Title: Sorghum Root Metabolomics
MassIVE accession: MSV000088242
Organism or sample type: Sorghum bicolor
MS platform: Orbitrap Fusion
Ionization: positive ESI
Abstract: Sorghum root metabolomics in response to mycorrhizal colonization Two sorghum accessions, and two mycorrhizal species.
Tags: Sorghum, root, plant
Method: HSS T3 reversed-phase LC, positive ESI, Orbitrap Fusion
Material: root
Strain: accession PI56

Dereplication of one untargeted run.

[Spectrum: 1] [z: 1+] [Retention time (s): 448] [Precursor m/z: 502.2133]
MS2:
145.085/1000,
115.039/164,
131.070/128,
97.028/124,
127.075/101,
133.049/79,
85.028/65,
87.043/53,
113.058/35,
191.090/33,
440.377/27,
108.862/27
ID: Likely formula C19H32O14 ([M+NH4]+, ion C19H36NO14+). (p = 0.97).
Peaks: m/z 145.085 C7H13O3+; m/z 133.049 C5H9O4+; m/z 131.070 C6H11O3+; m/z 127.075 C7H11O2+; m/z 115.039 C5H7O3+; m/z 97.028 C5H5O2+; m/z 87.043 C4H7O2+; m/z 85.028 C4H5O2+

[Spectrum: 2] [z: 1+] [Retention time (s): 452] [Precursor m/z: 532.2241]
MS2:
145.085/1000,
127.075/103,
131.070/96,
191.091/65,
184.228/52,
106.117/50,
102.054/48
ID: Likely formula C20H34O15 ([M+NH4]+, ion C20H38NO15+). (p = 0.97).
Peaks: m/z 191.091 C8H15O5+; m/z 145.085 C7H13O3+; m/z 131.070 C6H11O3+; m/z 127.075 C7H11O2+

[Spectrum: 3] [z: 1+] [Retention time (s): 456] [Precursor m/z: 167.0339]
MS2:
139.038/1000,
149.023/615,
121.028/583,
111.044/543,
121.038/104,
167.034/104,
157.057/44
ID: Ion formula C8H7O4+; adduct and structure open. (p = 1.00).
Peaks: m/z 167.034 precursor; m/z 149.023 C8H5O3+ loss of H2O; m/z 139.038 C7H7O3+ loss of CO; m/z 121.028 C7H5O2+ loss of CH2O2; m/z 111.044 C6H7O2+ loss of C2O2

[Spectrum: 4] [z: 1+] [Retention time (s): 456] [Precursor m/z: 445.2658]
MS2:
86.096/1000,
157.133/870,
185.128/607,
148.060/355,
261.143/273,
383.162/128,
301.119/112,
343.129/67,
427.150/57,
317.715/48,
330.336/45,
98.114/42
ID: Likely formula C20H36N4O7 ([M+H]+, ion C20H37N4O7+). (p = 0.99).
Peaks: m/z 261.143 C11H21N2O5+; m/z 185.128 C9H17N2O2+; m/z 157.133 C8H17N2O+; m/z 148.060 C5H10NO4+; m/z 86.096 C5H12N+

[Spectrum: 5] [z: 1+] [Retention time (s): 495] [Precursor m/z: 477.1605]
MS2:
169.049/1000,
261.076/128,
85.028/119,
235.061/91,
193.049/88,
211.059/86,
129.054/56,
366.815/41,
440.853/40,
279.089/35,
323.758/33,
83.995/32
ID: Likely formula C20H28O13 ([M+H]+, ion C20H29O13+). Class: Organooxygen compounds. (p = 0.93).
Ranked candidates for C20H28O13 [M+H]+: CC(=O)c1c(O)cc(OC2OC(CO)C(O)C(O)C2OC2OC(C)C(O)C(O)C2O)cc1O: 0.11; CC(=O)c1c(O)cc(OC2OC(COC3OC(C)C(O)C(O)C3O)C(O)C(O)C2O)cc1O (in silico): 0.09; something else: 0.80
Peaks: m/z 261.076 C14H13O5+; m/z 211.059 C10H11O5+; m/z 193.049 C10H9O4+; m/z 169.049 C8H9O4+; m/z 129.054 C6H9O3+; m/z 85.028 C4H5O2+

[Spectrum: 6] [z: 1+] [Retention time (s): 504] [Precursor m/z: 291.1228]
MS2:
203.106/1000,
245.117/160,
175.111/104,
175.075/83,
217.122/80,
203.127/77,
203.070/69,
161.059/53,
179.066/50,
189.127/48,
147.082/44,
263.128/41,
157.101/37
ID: Likely formula C16H18O5 ([M+H]+, ion C16H19O5+). (p = 0.74).
Ranked candidates for C16H18O5 [M+H]+: Oidiolactone L, CC12CCCC3(C)c4cc(=O)occ4C(O)C(OC1=O)C23: 0.17; CC=CC12C(=O)OC3(C)OC4(C)OC(=O)C(=CC1C)C4C32: 0.06; something else: 0.77
Peaks: m/z 263.128 C15H19O4+ loss of CO; m/z 245.117 C15H17O3+ loss of CH2O2; m/z 217.122 C14H17O2+ loss of C2H2O3; m/z 203.106 C13H15O2+ loss of C3H4O3; m/z 203.070 C12H11O3+ loss of C4H8O2; m/z 189.127 C13H17O+; m/z 175.111 C12H15O+; m/z 175.075 C11H11O2+; m/z 161.059 C10H9O2+

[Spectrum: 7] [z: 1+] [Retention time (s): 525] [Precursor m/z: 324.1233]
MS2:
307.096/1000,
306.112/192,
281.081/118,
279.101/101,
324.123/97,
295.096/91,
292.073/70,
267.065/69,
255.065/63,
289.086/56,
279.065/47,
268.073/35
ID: Ion formula C19H18NO4+; adduct and structure open. (p = 1.00).
Peaks: m/z 324.123 precursor; m/z 307.096 C19H15O4+ loss of NH3; m/z 295.096 C18H15O4+ loss of CH3N; m/z 281.081 C17H13O4+ loss of C2H5N; m/z 279.101 C18H15O3+ loss of CH3NO; m/z 267.065 C16H11O4+ loss of C3H7N; m/z 255.065 C15H11O4+ loss of C4H7N

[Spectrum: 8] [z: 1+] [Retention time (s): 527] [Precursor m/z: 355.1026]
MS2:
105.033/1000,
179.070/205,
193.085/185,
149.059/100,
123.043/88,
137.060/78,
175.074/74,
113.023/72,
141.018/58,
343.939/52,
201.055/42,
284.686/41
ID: Ion formula C16H19O9+; adduct and structure open. (p = 0.99).
Ranked candidates for C16H20O10 [M+H-H2O]+: O=C(OCC(O)COC1OC(C(=O)O)C(O)C(O)C1O)c1ccccc1: 0.30; something else: 0.70
Peaks: m/z 201.055 C12H9O3+; m/z 193.085 C11H13O3+; m/z 179.070 C10H11O3+; m/z 175.074 C11H11O2+; m/z 149.059 C9H9O2+; m/z 141.018 C6H5O4+; m/z 137.060 C8H9O2+; m/z 123.043 C7H7O2+; m/z 113.023 C5H5O3+; m/z 105.033 C7H5O+

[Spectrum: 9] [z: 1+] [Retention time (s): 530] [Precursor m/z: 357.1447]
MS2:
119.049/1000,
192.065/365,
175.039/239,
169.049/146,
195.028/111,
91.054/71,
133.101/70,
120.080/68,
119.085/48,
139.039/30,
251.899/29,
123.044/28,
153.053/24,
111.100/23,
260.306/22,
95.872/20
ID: Likely formula C19H20N2O5 ([M+H]+, ion C19H21N2O5+). (p = 0.75).
Ranked candidates for C19H20N2O5 [M+H]+: NC(Cc1ccc(C(=O)NC(Cc2ccccc2)C(=O)O)cc1)C(=O)O (in silico): 0.14; something else: 0.86
Peaks: m/z 195.028 C9H7O5+; m/z 192.065 C10H10NO3+; m/z 175.039 C10H7O3+; m/z 169.049 C8H9O4+; m/z 133.101 C10H13+; m/z 120.080 C8H10N+; m/z 119.085 C9H11+; m/z 119.049 C8H7O+; m/z 91.054 C7H7+

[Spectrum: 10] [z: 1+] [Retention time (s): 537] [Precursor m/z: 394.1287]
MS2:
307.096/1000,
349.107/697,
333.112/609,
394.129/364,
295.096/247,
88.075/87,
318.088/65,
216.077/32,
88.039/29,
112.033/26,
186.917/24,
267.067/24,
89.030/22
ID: Best ion formula, uncertain: C22H20NO6+. (p = 0.60).
Peaks: m/z 394.129 precursor; m/z 349.107 C21H17O5+ loss of CH3NO; m/z 333.112 C21H17O4+ loss of CH3NO2; m/z 307.096 C19H15O4+ loss of C3H5NO2; m/z 295.096 C18H15O4+ loss of C4H5NO2; m/z 88.075 C4H10NO+

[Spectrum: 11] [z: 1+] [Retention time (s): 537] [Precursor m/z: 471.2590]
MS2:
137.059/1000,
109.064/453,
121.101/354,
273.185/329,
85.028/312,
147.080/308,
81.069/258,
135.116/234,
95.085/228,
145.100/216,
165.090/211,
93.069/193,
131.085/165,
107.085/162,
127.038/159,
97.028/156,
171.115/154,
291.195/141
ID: Ion formula C24H39O9+; adduct and structure open. (p = 0.97).
Peaks: m/z 291.195 C18H27O3+; m/z 273.185 C18H25O2+; m/z 165.090 C10H13O2+; m/z 147.080 C10H11O+; m/z 145.100 C11H13+; m/z 137.059 C8H9O2+; m/z 135.116 C10H15+; m/z 131.085 C10H11+; m/z 127.038 C6H7O3+; m/z 121.101 C9H13+; m/z 109.064 C7H9O+; m/z 107.085 C8H11+; m/z 97.028 C5H5O2+; m/z 95.085 C7H11+; m/z 93.069 C7H9+; m/z 85.028 C4H5O2+; m/z 81.069 C6H9+

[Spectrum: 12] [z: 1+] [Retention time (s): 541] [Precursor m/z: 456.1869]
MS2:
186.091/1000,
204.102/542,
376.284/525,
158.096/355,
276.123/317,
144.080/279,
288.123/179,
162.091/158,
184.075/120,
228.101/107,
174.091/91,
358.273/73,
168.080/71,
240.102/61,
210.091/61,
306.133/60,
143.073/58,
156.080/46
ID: Likely formula C21H29NO10 ([M+H]+, ion C21H30NO10+). (p = 0.94).
Peaks: m/z 306.133 C16H20NO5+; m/z 288.123 C16H18NO4+; m/z 276.123 C15H18NO4+; m/z 240.102 C15H14NO2+; m/z 228.101 C14H14NO2+; m/z 210.091 C14H12NO+; m/z 204.102 C12H14NO2+; m/z 186.091 C12H12NO+; m/z 184.075 C12H10NO+; m/z 174.091 C11H12NO+; m/z 168.080 C12H10N+; m/z 162.091 C10H12NO+; m/z 158.096 C11H12N+; m/z 156.080 C11H10N+; m/z 144.080 C10H10N+
